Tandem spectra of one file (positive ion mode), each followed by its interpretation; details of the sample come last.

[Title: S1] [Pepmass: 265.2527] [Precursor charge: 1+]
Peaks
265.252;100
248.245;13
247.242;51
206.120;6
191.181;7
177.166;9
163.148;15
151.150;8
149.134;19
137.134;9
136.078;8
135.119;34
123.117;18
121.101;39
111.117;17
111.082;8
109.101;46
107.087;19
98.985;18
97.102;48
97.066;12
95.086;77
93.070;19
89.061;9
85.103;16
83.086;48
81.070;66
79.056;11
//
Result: Composition C18H33O+; not identified further. Likely class: Fatty Acyls. Confidence 1.00. Elutes at 4 s.
Peak formulas, by exact mass: 265.252 C18H33O+ (precursor) | 247.242 C18H31+ (loss of H2O) | 191.181 C14H23+ (loss of C4H10O) | 163.148 C12H19+ | 137.134 C10H17+ | 135.119 C10H15+ | 123.117 C9H15+ | 121.101 C9H13+ | 111.117 C8H15+ | 109.101 C8H13+ | 107.087 C8H11+ | 97.102 C7H13+ | 97.066 C6H9O+ | 95.086 C7H11+ | 93.070 C7H9+ | 85.103 C6H13+ | 83.086 C6H11+ | 81.070 C6H9+ | 79.056 C6H7+

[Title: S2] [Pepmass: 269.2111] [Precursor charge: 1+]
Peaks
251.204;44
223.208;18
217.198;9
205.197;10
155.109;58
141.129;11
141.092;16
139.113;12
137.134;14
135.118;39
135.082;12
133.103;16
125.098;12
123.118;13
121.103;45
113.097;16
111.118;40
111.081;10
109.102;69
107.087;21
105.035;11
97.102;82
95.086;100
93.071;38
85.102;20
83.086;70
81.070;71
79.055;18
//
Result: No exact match. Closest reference: 12-Hydroxy lauric acid, O=C(O)CCCCCCCCCCCO ([M+H-2H2O]+ 181.1587), shifted by +88.0524 (+C4H8O2). Ion formula C16H29O3+. The link is tentative. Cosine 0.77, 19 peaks. Elutes at 19 s.
Peak formulas, by exact mass: 139.113 C9H15O+ | 137.134 C10H17+ | 135.118 C10H15+ | 125.098 C8H13O+ | 123.118 C9H15+ | 121.103 C9H13+ | 113.097 C7H13O+ | 111.118 C8H15+ | 111.081 C7H11O+ | 109.102 C8H13+ | 107.087 C8H11+ | 97.102 C7H13+ | 95.086 C7H11+ | 93.071 C7H9+ | 83.086 C6H11+ | 81.070 C6H9+ | 79.055 C6H7+

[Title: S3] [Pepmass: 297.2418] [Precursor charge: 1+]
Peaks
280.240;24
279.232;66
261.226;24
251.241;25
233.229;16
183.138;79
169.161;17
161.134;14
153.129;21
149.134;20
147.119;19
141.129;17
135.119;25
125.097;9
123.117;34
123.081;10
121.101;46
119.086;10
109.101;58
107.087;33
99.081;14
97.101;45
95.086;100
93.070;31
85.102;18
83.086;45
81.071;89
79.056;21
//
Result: Composition C18H33O3+; not identified further. Confidence 1.00. Elutes at 9 s.
Peak formulas, by exact mass: 279.232 C18H31O2+ (loss of H2O) | 233.229 C17H29+ (loss of CH2O2 + H2O) | 183.138 C11H19O2+ | 161.134 C12H17+ | 149.134 C11H17+ | 141.129 C9H17O+ | 125.097 C8H13O+ | 123.117 C9H15+ | 123.081 C8H11O+ | 121.101 C9H13+ | 119.086 C9H11+ | 109.101 C8H13+ | 107.087 C8H11+ | 99.081 C6H11O+ | 97.101 C7H13+ | 95.086 C7H11+ | 93.070 C7H9+ | 85.102 C6H13+ | 83.086 C6H11+ | 81.071 C6H9+ | 79.056 C6H7+

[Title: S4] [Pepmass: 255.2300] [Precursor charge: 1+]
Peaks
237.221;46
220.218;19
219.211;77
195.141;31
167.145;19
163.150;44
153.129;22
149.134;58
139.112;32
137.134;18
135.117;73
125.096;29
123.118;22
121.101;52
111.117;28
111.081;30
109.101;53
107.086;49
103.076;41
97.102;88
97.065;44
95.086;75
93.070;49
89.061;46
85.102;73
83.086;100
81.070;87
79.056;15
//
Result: Composition C16H31O2+; not identified further. Likely class: Fatty Acyls. Confidence 1.00. Elutes at 17 s.
Peak formulas, by exact mass: 237.221 C16H29O+ (loss of H2O) | 219.211 C16H27+ (loss of 2 H2O) | 167.145 C11H19O+ (loss of C5H12O) | 153.129 C10H17O+ | 139.112 C9H15O+ | 135.117 C10H15+ | 125.096 C8H13O+ | 123.118 C9H15+ | 121.101 C9H13+ | 111.117 C8H15+ | 111.081 C7H11O+ | 109.101 C8H13+ | 107.086 C8H11+ | 103.076 C5H11O2+ | 97.102 C7H13+ | 97.065 C6H9O+ | 95.086 C7H11+ | 93.070 C7H9+ | 85.102 C6H13+ | 83.086 C6H11+ | 81.070 C6H9+ | 79.056 C6H7+

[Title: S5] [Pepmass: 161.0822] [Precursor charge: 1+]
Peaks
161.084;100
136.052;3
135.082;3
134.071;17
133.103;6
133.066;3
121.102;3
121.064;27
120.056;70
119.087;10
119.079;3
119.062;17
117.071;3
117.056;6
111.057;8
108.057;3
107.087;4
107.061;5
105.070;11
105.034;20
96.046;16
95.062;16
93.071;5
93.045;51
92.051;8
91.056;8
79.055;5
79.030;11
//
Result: Composition C8H9N4+; not identified further. Confidence 0.97. Elutes at 10 s.
Peak formulas, by exact mass: 161.084 C8H9N4+ (precursor) | 134.071 C7H8N3+ (loss of HCN) | 120.056 C6H6N3+ (loss of C2H3N) | 119.062 C7H7N2+ (loss of CH2N2) | 108.057 C5H6N3+ (loss of C3H3N) | 107.061 C6H7N2+ (loss of C2H2N2) | 95.062 C5H7N2+ (loss of C3H2N2) | 93.045 C5H5N2+ (loss of C3H4N2) | 92.051 C6H6N+ (loss of C2H3N3) | 79.055 C6H7+ (loss of C2H2N4) | 79.030 C4H3N2+ (loss of C4H6N2)

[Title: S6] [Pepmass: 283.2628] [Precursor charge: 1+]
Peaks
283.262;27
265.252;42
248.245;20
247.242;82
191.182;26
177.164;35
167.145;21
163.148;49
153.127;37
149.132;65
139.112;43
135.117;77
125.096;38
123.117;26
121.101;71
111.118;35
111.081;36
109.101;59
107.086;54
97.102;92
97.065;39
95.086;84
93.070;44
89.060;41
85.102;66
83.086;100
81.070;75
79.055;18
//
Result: Composition C18H35O2+; not identified further. Confidence 1.00. Elutes at 13 s.
Peak formulas, by exact mass: 283.262 C18H35O2+ (precursor) | 265.252 C18H33O+ (loss of H2O) | 247.242 C18H31+ (loss of 2 H2O) | 153.127 C10H17O+ | 149.132 C11H17+ | 139.112 C9H15O+ | 135.117 C10H15+ | 125.096 C8H13O+ | 123.117 C9H15+ | 121.101 C9H13+ | 111.118 C8H15+ | 111.081 C7H11O+ | 109.101 C8H13+ | 107.086 C8H11+ | 97.102 C7H13+ | 97.065 C6H9O+ | 95.086 C7H11+ | 93.070 C7H9+ | 85.102 C6H13+ | 83.086 C6H11+ | 81.070 C6H9+ | 79.055 C6H7+

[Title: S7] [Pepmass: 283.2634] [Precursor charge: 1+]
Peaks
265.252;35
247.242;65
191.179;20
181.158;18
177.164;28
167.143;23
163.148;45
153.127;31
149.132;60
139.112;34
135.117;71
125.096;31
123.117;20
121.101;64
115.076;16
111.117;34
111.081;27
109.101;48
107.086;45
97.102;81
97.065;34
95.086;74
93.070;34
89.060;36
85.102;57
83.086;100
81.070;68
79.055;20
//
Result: Composition C18H35O2+; not identified further. Confidence 1.00. Elutes at 8 s.
Peak formulas, by exact mass: 265.252 C18H33O+ (loss of H2O) | 247.242 C18H31+ (loss of 2 H2O) | 181.158 C12H21O+ | 167.143 C11H19O+ | 153.127 C10H17O+ | 149.132 C11H17+ | 139.112 C9H15O+ | 135.117 C10H15+ | 125.096 C8H13O+ | 123.117 C9H15+ | 121.101 C9H13+ | 115.076 C6H11O2+ | 111.117 C8H15+ | 111.081 C7H11O+ | 109.101 C8H13+ | 107.086 C8H11+ | 97.102 C7H13+ | 97.065 C6H9O+ | 95.086 C7H11+ | 93.070 C7H9+ | 85.102 C6H13+ | 83.086 C6H11+ | 81.070 C6H9+ | 79.055 C6H7+

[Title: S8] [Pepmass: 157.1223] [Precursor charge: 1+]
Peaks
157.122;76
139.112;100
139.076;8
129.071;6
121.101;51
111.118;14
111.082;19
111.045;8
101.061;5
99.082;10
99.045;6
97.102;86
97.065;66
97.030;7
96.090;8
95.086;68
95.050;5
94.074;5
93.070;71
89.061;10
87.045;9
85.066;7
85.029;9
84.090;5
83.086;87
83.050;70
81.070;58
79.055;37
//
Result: Likely formula C9H16O2 ([M+H]+, ion C9H17O2+). Confidence 0.94. Elutes at 18 s.
Peak formulas, by exact mass: 157.122 C9H17O2+ (precursor) | 139.112 C9H15O+ (loss of H2O) | 121.101 C9H13+ (loss of 2 H2O) | 111.118 C8H15+ (loss of CH2O2) | 111.082 C7H11O+ (loss of C2H6O) | 101.061 C5H9O2+ (loss of C4H8) | 99.082 C6H11O+ (loss of C3H6O) | 99.045 C5H7O2+ (loss of C4H10) | 97.102 C7H13+ (loss of C2H4O2) | 97.065 C6H9O+ (loss of C3H8O) | 95.086 C7H11+ (loss of C2H6O2) | 95.050 C6H7O+ (loss of C3H10O) | 93.070 C7H9+ (loss of C2H8O2) | 87.045 C4H7O2+ (loss of C5H10) | 85.066 C5H9O+ (loss of C4H8O) | 85.029 C4H5O2+ (loss of C5H12) | 83.086 C6H11+ (loss of C3H6O2) | 83.050 C5H7O+ (loss of C4H10O) | 81.070 C6H9+ (loss of C3H8O2) | 79.055 C6H7+ (loss of C3H10O2)
Candidates for C9H16O2 [M+H]+, with the chance of each: Delta-nonalactone, CCCCC1CCCC(=O)O1, p=0.22 | -Nonanolactone, CCCCCC1CCC(=O)O1, p=0.05 | 4-Hydroxynonenal, CCCCCC(O)C=CC=O, p=0.04 | something else, p=0.69

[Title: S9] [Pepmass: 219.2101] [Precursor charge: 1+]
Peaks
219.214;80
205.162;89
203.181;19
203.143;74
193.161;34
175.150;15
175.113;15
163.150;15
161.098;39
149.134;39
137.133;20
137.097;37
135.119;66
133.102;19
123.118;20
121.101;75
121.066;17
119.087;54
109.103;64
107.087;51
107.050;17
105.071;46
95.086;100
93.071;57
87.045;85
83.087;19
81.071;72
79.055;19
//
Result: Composition C16H27+; not identified further. Confidence 1.00. Elutes at 11 s.
Peak formulas, by exact mass: 219.214 C16H27+ (precursor) | 203.181 C15H23+ (loss of CH4) | 175.150 C13H19+ (loss of C3H8) | 163.150 C12H19+ (loss of C4H8) | 149.134 C11H17+ (loss of C5H10) | 137.133 C10H17+ (loss of C6H10) | 133.102 C10H13+ (loss of C6H14) | 123.118 C9H15+ (loss of C7H12) | 121.101 C9H13+ (loss of C7H14) | 119.087 C9H11+ | 109.103 C8H13+ | 107.087 C8H11+ | 105.071 C8H9+ | 95.086 C7H11+ | 93.071 C7H9+ | 83.087 C6H11+ | 81.071 C6H9+ | 79.055 C6H7+

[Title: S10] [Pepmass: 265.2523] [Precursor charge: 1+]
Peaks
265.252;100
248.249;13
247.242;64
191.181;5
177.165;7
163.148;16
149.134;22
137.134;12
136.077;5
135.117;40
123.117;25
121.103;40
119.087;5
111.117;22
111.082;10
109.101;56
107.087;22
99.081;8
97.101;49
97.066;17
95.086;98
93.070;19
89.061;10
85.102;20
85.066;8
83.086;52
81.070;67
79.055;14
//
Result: Composition C18H33O+; not identified further. Confidence 1.00. Elutes at 15 s.
Peak formulas, by exact mass: 265.252 C18H33O+ (precursor) | 247.242 C18H31+ (loss of H2O) | 191.181 C14H23+ (loss of C4H10O) | 177.165 C13H21+ (loss of C5H12O) | 163.148 C12H19+ | 137.134 C10H17+ | 135.117 C10H15+ | 123.117 C9H15+ | 121.103 C9H13+ | 119.087 C9H11+ | 111.117 C8H15+ | 111.082 C7H11O+ | 109.101 C8H13+ | 107.087 C8H11+ | 99.081 C6H11O+ | 97.101 C7H13+ | 97.066 C6H9O+ | 95.086 C7H11+ | 93.070 C7H9+ | 85.102 C6H13+ | 85.066 C5H9O+ | 83.086 C6H11+ | 81.070 C6H9+ | 79.055 C6H7+

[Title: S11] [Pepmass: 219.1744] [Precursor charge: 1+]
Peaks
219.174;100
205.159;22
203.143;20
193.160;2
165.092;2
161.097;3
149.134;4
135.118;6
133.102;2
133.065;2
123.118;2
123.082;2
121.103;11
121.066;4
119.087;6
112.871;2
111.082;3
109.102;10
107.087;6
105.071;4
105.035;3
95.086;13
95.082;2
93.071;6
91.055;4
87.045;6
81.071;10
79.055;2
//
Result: Composition C15H23O+; not identified further. Confidence 0.91. Elutes at 19 s.
Peak formulas, by exact mass: 219.174 C15H23O+ (precursor) | 205.159 C14H21O+ (loss of CH2) | 203.143 C14H19O+ (loss of CH4) | 193.160 C13H21O+ (loss of C2H2) | 161.097 C11H13O+ (loss of C4H10) | 149.134 C11H17+ (loss of C4H6O) | 135.118 C10H15+ (loss of C5H8O) | 133.102 C10H13+ (loss of C5H10O) | 133.065 C9H9O+ (loss of C6H14) | 123.118 C9H15+ (loss of C6H8O) | 123.082 C8H11O+ (loss of C7H12) | 121.103 C9H13+ (loss of C6H10O) | 121.066 C8H9O+ (loss of C7H14) | 119.087 C9H11+ | 111.082 C7H11O+ | 109.102 C8H13+ | 107.087 C8H11+ | 105.071 C8H9+ | 105.035 C7H5O+ | 95.086 C7H11+ | 93.071 C7H9+ | 91.055 C7H7+ | 81.071 C6H9+ | 79.055 C6H7+

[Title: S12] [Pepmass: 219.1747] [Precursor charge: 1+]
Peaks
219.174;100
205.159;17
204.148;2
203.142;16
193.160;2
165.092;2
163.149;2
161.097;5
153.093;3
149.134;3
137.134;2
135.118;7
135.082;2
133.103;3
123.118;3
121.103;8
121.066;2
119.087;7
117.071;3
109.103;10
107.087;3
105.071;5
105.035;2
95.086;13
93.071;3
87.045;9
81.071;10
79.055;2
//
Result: Composition C15H23O+; not identified further. Confidence 0.91. Elutes at 14 s.
Peak formulas, by exact mass: 219.174 C15H23O+ (precursor) | 205.159 C14H21O+ (loss of CH2) | 203.142 C14H19O+ (loss of CH4) | 193.160 C13H21O+ (loss of C2H2) | 163.149 C12H19+ (loss of C3H4O) | 161.097 C11H13O+ (loss of C4H10) | 149.134 C11H17+ (loss of C4H6O) | 137.134 C10H17+ (loss of C5H6O) | 135.118 C10H15+ (loss of C5H8O) | 135.082 C9H11O+ (loss of C6H12) | 133.103 C10H13+ (loss of C5H10O) | 123.118 C9H15+ (loss of C6H8O) | 121.103 C9H13+ (loss of C6H10O) | 121.066 C8H9O+ (loss of C7H14) | 119.087 C9H11+ | 117.071 C9H9+ | 109.103 C8H13+ | 107.087 C8H11+ | 105.071 C8H9+ | 105.035 C7H5O+ | 95.086 C7H11+ | 93.071 C7H9+ | 81.071 C6H9+ | 79.055 C6H7+

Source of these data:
Instrument: Q Exactive
Sample: run type: blank
Study: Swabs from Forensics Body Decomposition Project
